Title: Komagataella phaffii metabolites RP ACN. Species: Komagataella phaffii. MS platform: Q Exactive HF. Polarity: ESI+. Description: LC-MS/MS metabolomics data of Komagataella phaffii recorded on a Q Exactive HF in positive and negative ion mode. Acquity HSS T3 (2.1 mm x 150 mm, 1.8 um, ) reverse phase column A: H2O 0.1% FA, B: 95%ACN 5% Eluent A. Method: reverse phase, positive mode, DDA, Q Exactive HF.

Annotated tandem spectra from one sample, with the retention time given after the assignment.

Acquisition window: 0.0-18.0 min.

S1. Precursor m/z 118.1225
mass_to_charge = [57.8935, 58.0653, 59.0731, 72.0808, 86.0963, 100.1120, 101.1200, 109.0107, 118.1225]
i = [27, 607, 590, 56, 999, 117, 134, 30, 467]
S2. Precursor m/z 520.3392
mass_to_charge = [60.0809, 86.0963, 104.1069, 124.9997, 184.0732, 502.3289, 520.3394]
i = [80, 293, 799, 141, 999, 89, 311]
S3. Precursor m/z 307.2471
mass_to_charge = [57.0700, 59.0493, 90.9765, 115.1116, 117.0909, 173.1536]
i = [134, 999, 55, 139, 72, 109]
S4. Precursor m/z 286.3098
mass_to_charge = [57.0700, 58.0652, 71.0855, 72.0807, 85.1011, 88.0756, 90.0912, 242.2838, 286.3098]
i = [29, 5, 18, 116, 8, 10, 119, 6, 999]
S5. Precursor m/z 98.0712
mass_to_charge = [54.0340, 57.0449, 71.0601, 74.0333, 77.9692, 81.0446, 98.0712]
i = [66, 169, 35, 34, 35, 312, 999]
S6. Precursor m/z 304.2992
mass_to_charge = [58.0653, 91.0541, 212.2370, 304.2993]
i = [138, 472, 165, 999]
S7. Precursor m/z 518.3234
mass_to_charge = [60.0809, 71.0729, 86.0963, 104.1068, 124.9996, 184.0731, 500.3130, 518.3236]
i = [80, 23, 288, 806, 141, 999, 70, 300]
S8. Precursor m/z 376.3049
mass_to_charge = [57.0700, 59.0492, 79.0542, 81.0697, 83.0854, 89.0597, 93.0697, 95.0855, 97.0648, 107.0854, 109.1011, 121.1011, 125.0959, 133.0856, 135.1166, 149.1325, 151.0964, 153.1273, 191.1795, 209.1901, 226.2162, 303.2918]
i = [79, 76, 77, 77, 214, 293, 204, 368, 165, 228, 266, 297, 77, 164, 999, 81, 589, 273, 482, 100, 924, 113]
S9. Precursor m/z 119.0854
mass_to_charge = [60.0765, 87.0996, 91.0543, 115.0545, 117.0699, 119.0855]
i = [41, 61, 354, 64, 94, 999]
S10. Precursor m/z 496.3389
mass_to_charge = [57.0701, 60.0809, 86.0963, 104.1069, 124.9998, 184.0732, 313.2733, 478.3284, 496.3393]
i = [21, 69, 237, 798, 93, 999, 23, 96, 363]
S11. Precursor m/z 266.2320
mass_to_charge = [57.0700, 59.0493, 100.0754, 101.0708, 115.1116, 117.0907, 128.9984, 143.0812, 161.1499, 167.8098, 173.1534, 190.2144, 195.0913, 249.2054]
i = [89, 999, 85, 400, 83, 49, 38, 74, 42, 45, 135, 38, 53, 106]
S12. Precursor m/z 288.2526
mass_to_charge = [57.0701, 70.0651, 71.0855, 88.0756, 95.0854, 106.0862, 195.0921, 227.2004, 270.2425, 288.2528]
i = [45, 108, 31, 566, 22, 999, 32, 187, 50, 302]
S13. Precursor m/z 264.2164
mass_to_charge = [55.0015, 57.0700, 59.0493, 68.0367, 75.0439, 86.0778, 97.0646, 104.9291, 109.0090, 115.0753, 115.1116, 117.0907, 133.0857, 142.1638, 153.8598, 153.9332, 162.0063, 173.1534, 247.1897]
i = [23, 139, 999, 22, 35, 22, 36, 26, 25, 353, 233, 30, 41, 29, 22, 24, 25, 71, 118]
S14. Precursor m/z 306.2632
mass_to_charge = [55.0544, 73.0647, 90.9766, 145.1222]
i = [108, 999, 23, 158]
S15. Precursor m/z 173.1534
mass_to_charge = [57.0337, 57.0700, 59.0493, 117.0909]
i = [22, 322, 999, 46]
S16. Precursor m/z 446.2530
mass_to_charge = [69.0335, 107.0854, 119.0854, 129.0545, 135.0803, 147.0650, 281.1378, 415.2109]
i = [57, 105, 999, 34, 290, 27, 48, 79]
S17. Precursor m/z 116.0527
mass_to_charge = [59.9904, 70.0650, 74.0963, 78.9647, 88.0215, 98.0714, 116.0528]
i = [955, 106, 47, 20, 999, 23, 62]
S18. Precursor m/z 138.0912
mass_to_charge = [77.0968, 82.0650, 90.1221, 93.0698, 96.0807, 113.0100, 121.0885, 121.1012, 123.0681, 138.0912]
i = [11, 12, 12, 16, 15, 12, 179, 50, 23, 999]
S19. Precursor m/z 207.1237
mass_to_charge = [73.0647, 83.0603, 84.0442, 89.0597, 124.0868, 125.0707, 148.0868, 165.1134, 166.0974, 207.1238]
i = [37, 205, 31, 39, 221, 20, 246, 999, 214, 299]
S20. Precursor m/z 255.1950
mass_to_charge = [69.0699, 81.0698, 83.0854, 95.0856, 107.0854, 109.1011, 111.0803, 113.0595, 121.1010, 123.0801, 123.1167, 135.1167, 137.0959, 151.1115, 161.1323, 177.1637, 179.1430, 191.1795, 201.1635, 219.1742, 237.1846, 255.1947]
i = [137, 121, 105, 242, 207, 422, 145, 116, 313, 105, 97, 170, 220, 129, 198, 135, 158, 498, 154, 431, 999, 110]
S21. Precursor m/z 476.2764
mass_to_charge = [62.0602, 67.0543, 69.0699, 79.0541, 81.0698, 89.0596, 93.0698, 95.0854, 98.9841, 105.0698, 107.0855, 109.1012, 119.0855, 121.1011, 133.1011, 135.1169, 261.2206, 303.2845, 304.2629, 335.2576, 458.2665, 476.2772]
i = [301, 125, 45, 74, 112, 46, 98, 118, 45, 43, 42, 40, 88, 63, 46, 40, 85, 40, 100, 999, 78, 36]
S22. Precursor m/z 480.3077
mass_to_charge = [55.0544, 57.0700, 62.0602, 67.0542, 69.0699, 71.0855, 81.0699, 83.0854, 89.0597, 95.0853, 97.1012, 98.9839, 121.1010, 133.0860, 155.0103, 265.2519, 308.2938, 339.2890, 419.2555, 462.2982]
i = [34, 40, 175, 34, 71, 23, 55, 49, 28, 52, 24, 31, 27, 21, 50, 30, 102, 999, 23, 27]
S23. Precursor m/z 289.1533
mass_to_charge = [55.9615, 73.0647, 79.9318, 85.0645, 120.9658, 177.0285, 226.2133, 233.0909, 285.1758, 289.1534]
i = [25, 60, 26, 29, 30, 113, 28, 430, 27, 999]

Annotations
S1 (118.1225): Ion formula C6H16NO+; adduct and structure open. (p = 1.00). Eluted at 13.1 min.
Assigned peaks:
- 58.0653 = C3H8N+
- 72.0808 = C4H10N+
- 86.0963 = C5H12N+
- 100.1120 = C6H14N+
- 118.1225 = C6H16NO+ precursor
Structure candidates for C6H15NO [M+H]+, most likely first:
- N,N-diethylethanamine oxide, CC[N+]([O-])(CC)CC, p=10%
- none of these, p=90%
S2 (520.3392): [M+H]+ of LPC 18:2, C26H50NO7P (rule-based lipid annotation). Eluted at 13.1 min.
Assigned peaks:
- 60.0809 = C3H10N+
- 86.0963 = C5H12N+
- 104.1069 = C5H14NO+
- 124.9997 = C2H6O4P+
- 184.0732 = C5H15NO4P+
- 502.3289 = C26H49NO6P+
- 520.3394 = C26H51NO7P+ precursor
S3 (307.2471): C16H35O5+; most likely C16H34O5 as [M+H]+. No structure assigned. (p = 0.99). Eluted at 12.4 min.
Assigned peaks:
- 57.0700 = C4H9+
- 59.0493 = C3H7O+
- 115.1116 = C7H15O+
- 117.0909 = C6H13O2+
- 173.1536 = C10H21O2+
Structure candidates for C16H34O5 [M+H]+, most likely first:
- CCCCOCC(C)OCC(C)OCC(C)OCC(C)O, p=30%
- 3-[3-[3-(3-butoxypropoxy)propoxy]propoxy]propan-1-ol, CCCCOCCCOCCCOCCCOCCCO, p=24%
- 2-[2-[2-(2-butoxypropoxy)propoxy]propoxy]propan-1-ol, CCCCOC(C)COC(C)COC(C)COC(C)CO, p=5%
- none of these, p=41%
S4 (286.3098): C18H40NO+; most likely C18H40NO as [M]+. No structure assigned. (p = 0.83). Eluted at 11.8 min.
Assigned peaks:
- 57.0700 = C4H9+
- 58.0652 = C3H8N+
- 71.0855 = C5H11+
- 72.0807 = C4H10N+
- 85.1011 = C6H13+
- 88.0756 = C4H10NO+
- 90.0912 = C4H12NO+
- 242.2838 = C16H36N+
- 286.3098 = C18H40NO+ precursor
Structure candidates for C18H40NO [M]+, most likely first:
- 2-hydroxyethyl-dimethyl-tetradecylazanium, CCCCCCCCCCCCCC[N+](C)(C)CCO, p=48%
- none of these, p=52%
S5 (98.0712): Ion formula C4H8N3+; adduct and structure open. Eluted at 13.4 min.
Assigned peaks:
- 54.0340 = C3H4N+
- 57.0449 = C2H5N2+
- 71.0601 = C3H7N2+
- 81.0446 = C4H5N2+
- 98.0712 = C4H8N3+ precursor
S6 (304.2992): [M]+ of C21H38N: Benzododecinium, CCCCCCCCCCCC[N+](C)(C)Cc1ccccc1, or an isomer much like it. Likely class: Benzene and substituted derivatives. Eluted at 12.0 min.
Assigned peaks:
- 58.0653 = C3H8N+
- 91.0541 = C7H7+
- 212.2370 = C14H30N+
- 304.2993 = C21H38N+ precursor
Structure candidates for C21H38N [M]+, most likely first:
- Benzododecinium, CCCCCCCCCCCC[N+](C)(C)Cc1ccccc1, p=97%
- none of these, p=3%
S7 (518.3234): Fragments are those of a lysophosphatidylcholine. Mass fits LPC 18:3, C26H48NO7P, as [M+H]+. Eluted at 12.4 min.
Assigned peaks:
- 60.0809 = C3H10N+
- 86.0963 = C5H12N+
- 104.1068 = C5H14NO+
- 124.9996 = C2H6O4P+
- 184.0731 = C5H15NO4P+
- 500.3130 = C26H47NO6P+
- 518.3236 = C26H49NO7P+ precursor
S8 (376.3049): Ion formula C20H42NO5+; adduct and structure open. (p = 0.97). Eluted at 12.7 min.
Assigned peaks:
- 57.0700 = C4H9+
- 59.0492 = C3H7O+
- 79.0542 = C6H7+
- 81.0697 = C6H9+
- 83.0854 = C6H11+
- 93.0697 = C7H9+
- 95.0855 = C7H11+
- 97.0648 = C6H9O+
- 107.0854 = C8H11+
- 109.1011 = C8H13+
- 121.1011 = C9H13+
- 125.0959 = C8H13O+
- 135.1166 = C10H15+
- 149.1325 = C11H17+
- 151.0964 = C6H15O4+
- 153.1273 = C10H17O+
- 191.1795 = C14H23+
- 226.2162 = C14H28NO+
S9 (119.0854): Ion formula C9H11+; adduct and structure open. Eluted at 12.3 min.
Assigned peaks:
- 91.0543 = C7H7+
- 119.0855 = C9H11+ precursor
S10 (496.3389): Lipid: LPC 16:0 (C24H50NO7P, [M+H]+). Eluted at 13.8 min.
Assigned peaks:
- 60.0809 = C3H10N+
- 86.0963 = C5H12N+
- 104.1069 = C5H14NO+
- 124.9998 = C2H6O4P+
- 184.0732 = C5H15NO4P+
- 478.3284 = C24H49NO6P+
- 496.3393 = C24H51NO7P+ precursor
S11 (266.2320): C13H32NO4+; most likely C13H28O4 as [M+NH4]+. No structure assigned. Likely class: Organooxygen compounds. Eluted at 13.0 min.
Assigned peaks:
- 57.0700 = C4H9+
- 59.0493 = C3H7O+
- 115.1116 = C7H15O+
- 117.0907 = C6H13O2+
- 173.1534 = C10H21O2+
- 249.2054 = C13H29O4+
Structure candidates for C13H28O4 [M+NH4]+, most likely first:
- 3-[3-(3-butoxypropoxy)propoxy]propan-1-ol, CCCCOCCCOCCCOCCCO, p=47%
- Tri(propylene glycol) butyl ether, CCCCOCC(C)OCC(C)OCC(C)O, p=14%
- 2-[2-(2-butoxypropoxy)propoxy]propan-1-ol, CCCCOC(C)COC(C)COC(C)CO, p=5%
- none of these, p=34%
S12 (288.2526): Neutral formula C16H33NO3 ([M+H]+); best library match Lauryl diethanolamide, SMILES CCCCCCCCCCCC(=O)N(CCO)CCO. Chain, branch and double-bond positions are not determined. Eluted at 12.5 min.
Assigned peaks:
- 57.0701 = C4H9+
- 70.0651 = C4H8N+
- 71.0855 = C5H11+
- 88.0756 = C4H10NO+
- 95.0854 = C7H11+
- 106.0862 = C4H12NO2+
- 227.2004 = C14H27O2+
- 270.2425 = C16H32NO2+
- 288.2528 = C16H34NO3+ precursor
S13 (264.2164): C13H30NO4+; most likely C13H26O4 as [M+NH4]+. No structure assigned. Eluted at 12.0 min.
Assigned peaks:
- 57.0700 = C4H9+
- 59.0493 = C3H7O+
- 115.0753 = C6H11O2+
- 115.1116 = C7H15O+
- 133.0857 = C6H13O3+
- 173.1534 = C10H21O2+
- 247.1897 = C13H27O4+
S14 (306.2632): Best ion formula, uncertain: C16H36NO4+. Eluted at 13.2 min.
Assigned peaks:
- 55.0544 = C4H7+
- 73.0647 = C4H9O+
- 145.1222 = C8H17O2+
S15 (173.1534): Ion formula C10H21O2+; adduct and structure open. (p = 1.00). Eluted at 11.6 min.
Assigned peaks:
- 57.0700 = C4H9+
- 59.0493 = C3H7O+
- 117.0909 = C6H13O2+
S16 (446.2530): Ion formula C25H36NO6+; adduct and structure open. Eluted at 12.3 min.
Assigned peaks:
- 69.0335 = C4H5O+
- 107.0854 = C8H11+
- 119.0854 = C9H11+
- 135.0803 = C9H11O+
- 281.1378 = C15H21O5+
- 415.2109 = C24H31O6+
S17 (116.0527): C5H10NS+; most likely C5H9NS as [M+H]+. No structure assigned. Eluted at 12.9 min.
Assigned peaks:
- 59.9904 = CH2NS+
- 70.0650 = C4H8N+
- 88.0215 = C3H6NS+
- 116.0528 = C5H10NS+ precursor
Structure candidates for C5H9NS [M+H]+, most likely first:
- Butyl isothiocyanate, CCCCN=C=S, p=18%
- butyl thiocyanate, CCCCSC#N, p=7%
- 2-isothiocyanatobutane, CCC(C)N=C=S, p=5%
- none of these, p=70%
S18 (138.0912): Ion formula C8H12NO+; adduct and structure open. (p = 1.00). Eluted at 13.8 min.
Assigned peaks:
- 82.0650 = C5H8N+
- 93.0698 = C7H9+
- 96.0807 = C6H10N+
- 121.0885 = C8H11N+•
- 123.0681 = C7H9NO+•
- 138.0912 = C8H12NO+ precursor
Structure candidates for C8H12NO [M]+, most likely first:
- 1-hydroxy-3,4,5-trimethylpyridin-1-ium, Cc1c[n+](O)cc(C)c1C, p=24%
- 1-hydroxy-2,4,6-trimethylpyridin-1-ium, Cc1cc(C)[n+](O)c(C)c1, p=8%
- 1-hydroxy-2,3,4-trimethylpyridin-1-ium, Cc1cc[n+](O)c(C)c1C, p=5%
- 1-hydroxy-2,4,5-trimethylpyridin-1-ium, Cc1cc(C)[n+](O)cc1C, p=4%
- none of these, p=59%
S19 (207.1237): C10H15N4O+; most likely C10H14N4O as [M+H]+. No structure assigned. (p = 0.81). Eluted at 11.7 min.
Assigned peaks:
- 83.0603 = C4H7N2+
- 124.0868 = C6H10N3+
- 148.0868 = C8H10N3+
- 165.1134 = C8H13N4+
- 166.0974 = C8H12N3O+
- 207.1238 = C10H15N4O+ precursor
S20 (255.1950): Ion formula C15H27O3+; adduct and structure open. (p = 1.00). Eluted at 12.1 min.
Assigned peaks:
- 69.0699 = C5H9+
- 81.0698 = C6H9+
- 83.0854 = C6H11+
- 95.0856 = C7H11+
- 107.0854 = C8H11+
- 109.1011 = C8H13+
- 111.0803 = C7H11O+
- 113.0595 = C6H9O2+
- 121.1010 = C9H13+
- 123.0801 = C8H11O+
- 123.1167 = C9H15+
- 135.1167 = C10H15+
- 137.0959 = C9H13O+
- 151.1115 = C10H15O+
- 161.1323 = C12H17+
- 177.1637 = C13H21+
- 179.1430 = C12H19O+
- 191.1795 = C14H23+
- 201.1635 = C15H21+
- 219.1742 = C15H23O+
- 237.1846 = C15H25O2+
- 255.1947 = C15H27O3+ precursor
S21 (476.2764): Fragments are those of a lysophosphatidylethanolamine. Mass fits LPE 18:3, C23H42NO7P, as [M+H]+. Eluted at 12.3 min.
Assigned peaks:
- 62.0602 = C2H8NO+
- 67.0543 = C5H7+
- 69.0699 = C5H9+
- 79.0541 = C6H7+
- 81.0698 = C6H9+
- 89.0596 = C4H9O2+
- 93.0698 = C7H9+
- 95.0854 = C7H11+
- 98.9841 = H4O4P+
- 105.0698 = C8H9+
- 107.0855 = C8H11+
- 109.1012 = C8H13+
- 119.0855 = C9H11+
- 121.1011 = C9H13+
- 133.1011 = C10H13+
- 261.2206 = C18H29O+
- 304.2629 = C20H34NO+
- 335.2576 = C21H35O3+
- 458.2665 = C23H41NO6P+
- 476.2772 = C23H43NO7P+ precursor
S22 (480.3077): Level 3: LPE 18:1 | C23H46NO7P | [M+H]+. Eluted at 13.8 min.
Assigned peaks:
- 57.0700 = C4H9+
- 62.0602 = C2H8NO+
- 69.0699 = C5H9+
- 81.0699 = C6H9+
- 83.0854 = C6H11+
- 95.0853 = C7H11+
- 155.0103 = C3H8O5P+
- 308.2938 = C20H38NO+
- 339.2890 = C21H39O3+
S23 (289.1533): C12H27NaO4P+; most likely C12H27O4P as [M+Na]+. No structure assigned. Likely class: Organic phosphoric acids and derivatives. Eluted at 13.6 min.
Assigned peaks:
- 73.0647 = C4H9O+
- 85.0645 = C5H9O+
- 177.0285 = C4H11NaO4P+
- 233.0909 = C8H19NaO4P+
- 289.1534 = C12H27NaO4P+ precursor
Structure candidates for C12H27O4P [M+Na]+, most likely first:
- Triisobutyl phosphate, CC(C)COP(=O)(OCC(C)C)OCC(C)C, p=27%
- Tributyl phosphate, CCCCOP(=O)(OCCCC)OCCCC, p=6%
- none of these, p=67%
